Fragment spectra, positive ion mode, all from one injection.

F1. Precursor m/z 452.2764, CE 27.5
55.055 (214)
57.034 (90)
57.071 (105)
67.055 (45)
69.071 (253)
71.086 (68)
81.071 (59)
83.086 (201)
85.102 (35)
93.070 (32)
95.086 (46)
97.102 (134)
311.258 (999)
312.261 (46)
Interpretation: LPE 16:1, C21H42NO7P, [M+H]+; lysophosphatidylethanolamine by its class-specific fragments.
Fragment ions: 55.055 C4H7+; 57.034 C3H5O+; 57.071 C4H9+; 67.055 C5H7+; 69.071 C5H9+; 71.086 C5H11+; 81.071 C6H9+; 83.086 C6H11+; 95.086 C7H11+; 97.102 C7H13+; 311.258 C19H35O3+

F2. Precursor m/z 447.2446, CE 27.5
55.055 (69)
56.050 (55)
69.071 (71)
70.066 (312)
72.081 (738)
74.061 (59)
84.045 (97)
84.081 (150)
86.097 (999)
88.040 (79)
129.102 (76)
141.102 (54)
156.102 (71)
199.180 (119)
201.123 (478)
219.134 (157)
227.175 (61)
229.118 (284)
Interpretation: Ion C19H35N4O8+, likely [M+H]+ of C19H34N4O8; structure open. Confidence 0.95.
Chance of each structure for C19H34N4O8 [M+H]+: CCC(C)C(NC(=O)C(CCC(=O)O)NC(=O)C(N)C(C)C)C(=O)NC(CO)C(=O)O (in silico) 16%; none of these 84%
Fragment ions: 55.055 C4H7+; 56.050 C3H6N+; 69.071 C5H9+; 70.066 C4H8N+; 72.081 C4H10N+; 74.061 C3H8NO+; 84.045 C4H6NO+; 84.081 C5H10N+; 86.097 C5H12N+; 88.040 C3H6NO2+; 129.102 C6H13N2O+; 141.102 C7H13N2O+; 156.102 C8H14NO2+; 199.180 C11H23N2O+; 201.123 C9H17N2O3+; 219.134 C9H19N2O4+; 227.175 C12H23N2O2+; 229.118 C10H17N2O4+

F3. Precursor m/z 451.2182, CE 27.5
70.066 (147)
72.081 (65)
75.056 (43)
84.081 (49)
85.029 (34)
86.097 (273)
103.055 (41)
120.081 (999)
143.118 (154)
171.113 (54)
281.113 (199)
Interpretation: Ion C21H31N4O7+, likely [M+H]+ of C21H30N4O7; structure open. Class: Polypeptides. Confidence 0.97.
Fragment ions: 70.066 C4H8N+; 72.081 C4H10N+; 75.056 C2H7N2O+; 84.081 C5H10N+; 86.097 C5H12N+; 103.055 C8H7+; 120.081 C8H10N+; 143.118 C7H15N2O+; 171.113 C8H15N2O2+; 281.113 C13H17N2O5+

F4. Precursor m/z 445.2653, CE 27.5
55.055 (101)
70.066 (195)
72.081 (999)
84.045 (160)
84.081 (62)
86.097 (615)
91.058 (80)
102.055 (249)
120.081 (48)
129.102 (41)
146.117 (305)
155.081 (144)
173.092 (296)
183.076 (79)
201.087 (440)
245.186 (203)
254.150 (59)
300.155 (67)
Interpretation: Ion C20H37N4O7+, likely [M+H]+ of C20H36N4O7; structure open. Confidence 0.94.
Fragment ions: 55.055 C4H7+; 70.066 C4H8N+; 72.081 C4H10N+; 84.045 C4H6NO+; 84.081 C5H10N+; 86.097 C5H12N+; 102.055 C4H8NO2+; 120.081 C8H10N+; 129.102 C6H13N2O+; 146.117 C7H16NO2+; 155.081 C7H11N2O2+; 173.092 C7H13N2O3+; 183.076 C8H11N2O3+; 201.087 C8H13N2O4+; 245.186 C12H25N2O3+; 254.150 C12H20N3O3+

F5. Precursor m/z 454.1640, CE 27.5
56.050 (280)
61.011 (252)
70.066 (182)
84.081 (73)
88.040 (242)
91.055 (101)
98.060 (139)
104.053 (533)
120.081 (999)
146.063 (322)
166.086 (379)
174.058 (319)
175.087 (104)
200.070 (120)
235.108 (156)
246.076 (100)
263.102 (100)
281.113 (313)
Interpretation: Ion C20H28N3O7S+, likely [M+H]+ of C20H27N3O7S; structure open. Confidence 0.98.
Chance of each structure for C20H27N3O7S [M+H]+: CSCCC(NC(C)=O)C(=O)NC(CC(=O)O)C(=O)NC(Cc1ccccc1)C(=O)O (in silico) 23%; none of these 77%
Fragment ions: 56.050 C3H6N+; 61.011 C2H5S+; 70.066 C4H8N+; 84.081 C5H10N+; 88.040 C3H6NO2+; 91.055 C7H7+; 98.060 C5H8NO+; 104.053 C4H10NS+; 120.081 C8H10N+; 146.063 C6H12NOS+; 166.086 C9H12NO2+; 174.058 C7H12NO2S+; 175.087 C10H11N2O+; 235.108 C12H15N2O3+; 263.102 C13H15N2O4+; 281.113 C13H17N2O5+

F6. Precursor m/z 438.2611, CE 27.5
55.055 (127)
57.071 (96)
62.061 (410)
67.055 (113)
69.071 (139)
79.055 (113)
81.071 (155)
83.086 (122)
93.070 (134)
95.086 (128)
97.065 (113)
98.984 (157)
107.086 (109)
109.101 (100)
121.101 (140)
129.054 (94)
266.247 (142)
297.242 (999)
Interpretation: [M+H]+ of LPE 15:1, C20H40NO7P (rule-based lipid annotation).
Fragment ions: 55.055 C4H7+; 57.071 C4H9+; 62.061 C2H8NO+; 67.055 C5H7+; 69.071 C5H9+; 79.055 C6H7+; 81.071 C6H9+; 83.086 C6H11+; 93.070 C7H9+; 95.086 C7H11+; 97.065 C6H9O+; 98.984 H4O4P+; 107.086 C8H11+; 109.101 C8H13+; 121.101 C9H13+; 129.054 C6H9O3+; 297.242 C18H33O3+

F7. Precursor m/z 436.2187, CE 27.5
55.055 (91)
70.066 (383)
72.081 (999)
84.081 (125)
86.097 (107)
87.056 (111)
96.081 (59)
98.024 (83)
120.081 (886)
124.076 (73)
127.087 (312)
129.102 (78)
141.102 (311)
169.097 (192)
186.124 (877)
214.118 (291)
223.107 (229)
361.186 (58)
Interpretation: Ion C20H30N5O6+, likely [M+H]+ of C20H29N5O6; structure open. Confidence 0.97.
Chance of each structure for C20H29N5O6 [M+H]+: CC(C)C(NC(=O)C(N)CC(N)=O)C(=O)NC(Cc1ccccc1)C(=O)NCC(=O)O (in silico) 21%; none of these 79%
Fragment ions: 55.055 C4H7+; 70.066 C4H8N+; 72.081 C4H10N+; 84.081 C5H10N+; 86.097 C5H12N+; 87.056 C3H7N2O+; 96.081 C6H10N+; 98.024 C4H4NO2+; 120.081 C8H10N+; 124.076 C7H10NO+; 127.087 C6H11N2O+; 129.102 C6H13N2O+; 141.102 C7H13N2O+; 169.097 C8H13N2O2+; 186.124 C8H16N3O2+; 214.118 C9H16N3O3+; 223.107 C11H15N2O3+

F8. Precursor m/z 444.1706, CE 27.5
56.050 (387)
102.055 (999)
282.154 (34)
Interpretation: Not annotated.

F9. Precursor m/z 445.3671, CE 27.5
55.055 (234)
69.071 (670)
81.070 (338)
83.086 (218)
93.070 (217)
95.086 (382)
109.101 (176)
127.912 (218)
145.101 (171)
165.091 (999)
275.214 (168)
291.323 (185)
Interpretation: Ion formula C29H49O3+; adduct and structure open. Confidence 1.00.
Chance of each structure for C29H48O3 [M+H]+: Cc1c(C)c2c(c(C)c1O)CC(=O)C(C)(CCCC(C)CCCC(C)CCCC(C)C)O2 13%; Cc1c(C)c2c(c(C)c1O)CCC(C)(CCCC(C)CCCC(C)CCCC1(C)CO1)O2 (in silico) 3%; none of these 84%
Fragment ions: 55.055 C4H7+; 69.071 C5H9+; 81.070 C6H9+; 83.086 C6H11+; 93.070 C7H9+; 95.086 C7H11+; 109.101 C8H13+; 145.101 C11H13+; 165.091 C10H13O2+

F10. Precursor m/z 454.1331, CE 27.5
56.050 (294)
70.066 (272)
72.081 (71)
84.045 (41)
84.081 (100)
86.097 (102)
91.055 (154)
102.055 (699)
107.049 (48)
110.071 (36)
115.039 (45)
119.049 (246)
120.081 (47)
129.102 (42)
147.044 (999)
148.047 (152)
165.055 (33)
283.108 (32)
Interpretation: Ion formula C20H24NO11+; adduct and structure open. Confidence 0.93.
Fragment ions: 56.050 C3H6N+; 70.066 C4H8N+; 72.081 C4H10N+; 84.045 C4H6NO+; 84.081 C5H10N+; 86.097 C5H12N+; 91.055 C7H7+; 102.055 C4H8NO2+; 107.049 C7H7O+; 115.039 C5H7O3+; 119.049 C8H7O+; 120.081 C8H10N+; 147.044 C9H7O2+

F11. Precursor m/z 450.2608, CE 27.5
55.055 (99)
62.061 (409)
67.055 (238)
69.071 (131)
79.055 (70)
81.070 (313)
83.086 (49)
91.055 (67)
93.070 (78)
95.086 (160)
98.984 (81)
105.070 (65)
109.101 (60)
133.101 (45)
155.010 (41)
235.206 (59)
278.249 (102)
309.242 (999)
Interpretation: Fragments are those of a lysophosphatidylethanolamine. Mass fits LPE 16:2, C21H40NO7P, as [M+H]+.
Fragment ions: 55.055 C4H7+; 62.061 C2H8NO+; 67.055 C5H7+; 69.071 C5H9+; 79.055 C6H7+; 81.070 C6H9+; 83.086 C6H11+; 91.055 C7H7+; 93.070 C7H9+; 95.086 C7H11+; 98.984 H4O4P+; 105.070 C8H9+; 109.101 C8H13+; 133.101 C10H13+; 155.010 C3H8O5P+; 235.206 C16H27O+; 309.242 C19H33O3+

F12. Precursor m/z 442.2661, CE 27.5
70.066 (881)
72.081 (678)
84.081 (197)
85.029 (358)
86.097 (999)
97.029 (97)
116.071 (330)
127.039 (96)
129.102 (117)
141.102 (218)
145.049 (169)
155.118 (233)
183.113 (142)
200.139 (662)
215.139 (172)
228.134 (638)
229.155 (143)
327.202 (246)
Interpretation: Ion C20H36N5O6+, likely [M+H]+ of C20H35N5O6; structure open. Confidence 0.90.
Chance of each structure for C20H35N5O6 [M+H]+: CCC(C)C(NC(=O)C(N)CC(N)=O)C(=O)NC(C(=O)N1CCCC1C(=O)O)C(C)C (in silico) 10%; CC(C)CC(NC(=O)C(N)CC(N)=O)C(=O)NC(C(=O)N1CCCC1C(=O)O)C(C)C (in silico) 3%; none of these 87%
Fragment ions: 70.066 C4H8N+; 72.081 C4H10N+; 84.081 C5H10N+; 85.029 C4H5O2+; 86.097 C5H12N+; 97.029 C5H5O2+; 116.071 C5H10NO2+; 127.039 C6H7O3+; 129.102 C6H13N2O+; 141.102 C7H13N2O+; 145.049 C6H9O4+; 155.118 C8H15N2O+; 183.113 C9H15N2O2+; 200.139 C9H18N3O2+; 215.139 C10H19N2O3+; 228.134 C10H18N3O3+; 229.155 C11H21N2O3+; 327.202 C15H27N4O4+

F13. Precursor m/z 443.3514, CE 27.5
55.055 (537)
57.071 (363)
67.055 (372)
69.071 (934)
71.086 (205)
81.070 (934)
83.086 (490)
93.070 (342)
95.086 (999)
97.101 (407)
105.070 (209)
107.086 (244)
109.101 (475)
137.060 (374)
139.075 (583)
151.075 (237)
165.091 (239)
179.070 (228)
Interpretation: Ion formula C29H47O3+; adduct and structure open. Confidence 0.99.
Fragment ions: 55.055 C4H7+; 57.071 C4H9+; 67.055 C5H7+; 69.071 C5H9+; 71.086 C5H11+; 81.070 C6H9+; 83.086 C6H11+; 93.070 C7H9+; 95.086 C7H11+; 97.101 C7H13+; 105.070 C8H9+; 107.086 C8H11+; 109.101 C8H13+; 137.060 C8H9O2+; 139.075 C8H11O2+; 151.075 C9H11O2+; 165.091 C10H13O2+; 179.070 C10H11O3+

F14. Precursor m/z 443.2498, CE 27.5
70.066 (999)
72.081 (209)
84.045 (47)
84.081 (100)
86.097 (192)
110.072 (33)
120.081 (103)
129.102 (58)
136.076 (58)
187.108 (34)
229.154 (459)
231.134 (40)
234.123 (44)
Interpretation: Ion C20H35N4O7+, likely [M+H]+ of C20H34N4O7; structure open. Confidence 0.91.
Chance of each structure for C20H34N4O7 [M+H]+: CC(C)CC(NC(=O)C1CCCN1C(=O)C(NC(=O)C(N)CC(=O)O)C(C)C)C(=O)O (in silico) 7%; CCC(C)C(NC(=O)C1CCCN1C(=O)C(NC(=O)C(N)CC(=O)O)C(C)C)C(=O)O (in silico) 4%; none of these 89%
Fragment ions: 70.066 C4H8N+; 72.081 C4H10N+; 84.045 C4H6NO+; 84.081 C5H10N+; 86.097 C5H12N+; 120.081 C8H10N+; 129.102 C6H13N2O+; 136.076 C8H10NO+; 229.154 C11H21N2O3+; 231.134 C10H19N2O4+; 234.123 C12H16N3O2+

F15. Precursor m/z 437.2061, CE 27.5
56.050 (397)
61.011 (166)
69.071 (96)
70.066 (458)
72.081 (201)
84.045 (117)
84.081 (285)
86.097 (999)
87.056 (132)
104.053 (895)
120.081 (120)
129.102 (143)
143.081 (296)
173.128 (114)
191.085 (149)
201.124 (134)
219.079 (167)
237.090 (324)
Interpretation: Ion C17H33N4O7S+, likely [M+H]+ of C17H32N4O7S; structure open. Class: Polypeptides. Confidence 0.99.
Chance of each structure for C17H32N4O7S [M+H]+: CCC(C)C(N)C(=O)NC(CO)C(=O)NC(CCSC)C(=O)NC(CO)C(=O)O (in silico) 15%; none of these 85%
Fragment ions: 56.050 C3H6N+; 61.011 C2H5S+; 69.071 C5H9+; 70.066 C4H8N+; 72.081 C4H10N+; 84.045 C4H6NO+; 84.081 C5H10N+; 86.097 C5H12N+; 87.056 C3H7N2O+; 104.053 C4H10NS+; 120.081 C8H10N+; 129.102 C6H13N2O+; 143.081 C6H11N2O2+; 173.128 C8H17N2O2+; 191.085 C7H15N2O2S+; 201.124 C9H17N2O3+

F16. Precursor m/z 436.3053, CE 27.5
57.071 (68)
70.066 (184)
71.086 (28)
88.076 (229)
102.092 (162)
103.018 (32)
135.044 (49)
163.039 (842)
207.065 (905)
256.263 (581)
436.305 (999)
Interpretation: Ion formula probably C25H42NO5+. Confidence 0.80.
Fragment ions: 57.071 C4H9+; 70.066 C4H8N+; 88.076 C4H10NO+; 102.092 C5H12NO+; 135.044 C8H7O2+; 163.039 C9H7O3+; 207.065 C11H11O4+; 256.263 C16H34NO+; 436.305 C25H42NO5+ precursor

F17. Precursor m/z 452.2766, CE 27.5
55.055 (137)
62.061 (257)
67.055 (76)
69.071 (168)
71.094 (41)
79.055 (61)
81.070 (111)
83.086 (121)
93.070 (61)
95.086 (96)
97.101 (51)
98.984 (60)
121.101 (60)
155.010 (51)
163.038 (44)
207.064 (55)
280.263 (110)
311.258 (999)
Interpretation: Lipid: LPE 16:1 (C21H42NO7P, [M+H]+).
Fragment ions: 55.055 C4H7+; 62.061 C2H8NO+; 67.055 C5H7+; 69.071 C5H9+; 79.055 C6H7+; 81.070 C6H9+; 83.086 C6H11+; 93.070 C7H9+; 95.086 C7H11+; 97.101 C7H13+; 98.984 H4O4P+; 121.101 C9H13+; 155.010 C3H8O5P+; 163.038 C9H7O3+; 280.263 C18H34NO+; 311.258 C19H35O3+

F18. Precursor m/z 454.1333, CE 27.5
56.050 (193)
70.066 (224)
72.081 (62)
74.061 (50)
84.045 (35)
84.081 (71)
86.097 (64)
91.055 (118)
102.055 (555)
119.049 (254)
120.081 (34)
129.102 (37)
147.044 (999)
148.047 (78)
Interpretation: Ion formula C20H24NO11+; adduct and structure open. Confidence 0.93.
Fragment ions: 56.050 C3H6N+; 70.066 C4H8N+; 72.081 C4H10N+; 74.061 C3H8NO+; 84.081 C5H10N+; 86.097 C5H12N+; 91.055 C7H7+; 102.055 C4H8NO2+; 119.049 C8H7O+; 147.044 C9H7O2+

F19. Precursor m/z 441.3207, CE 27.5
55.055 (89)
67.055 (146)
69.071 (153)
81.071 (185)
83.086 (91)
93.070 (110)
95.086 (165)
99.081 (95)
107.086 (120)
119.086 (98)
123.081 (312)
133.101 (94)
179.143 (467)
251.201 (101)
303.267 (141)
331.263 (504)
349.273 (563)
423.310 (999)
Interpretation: Ion C25H45O6+, likely [M+H]+ of C25H44O6; structure open. Confidence 0.94.
Chance of each structure for C25H44O6 [M+H]+: 2,3-dihydroxypropyl (Z)-9,10-diacetyloctadec-9-enoate, CCCCCCCCC(C(C)=O)=C(CCCCCCCC(=O)OCC(O)CO)C(C)=O 11%; none of these 89%
Fragment ions: 55.055 C4H7+; 67.055 C5H7+; 69.071 C5H9+; 81.071 C6H9+; 83.086 C6H11+; 93.070 C7H9+; 95.086 C7H11+; 99.081 C6H11O+; 107.086 C8H11+; 119.086 C9H11+; 123.081 C8H11O+; 133.101 C10H13+; 179.143 C12H19O+; 251.201 C16H27O2+; 331.263 C22H35O2+; 349.273 C22H37O3+; 423.310 C25H43O5+

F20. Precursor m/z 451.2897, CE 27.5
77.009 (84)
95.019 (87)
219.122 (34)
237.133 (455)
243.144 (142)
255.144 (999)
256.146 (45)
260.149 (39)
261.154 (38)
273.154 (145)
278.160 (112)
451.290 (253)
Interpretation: Unknown.

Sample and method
Species named by the depositors: Polygonatum cyrtonema
Instrument: Q Exactive
Dataset: Reference metabolome of Polygonatum cyrtonema, several tissues, redundant spectra removed
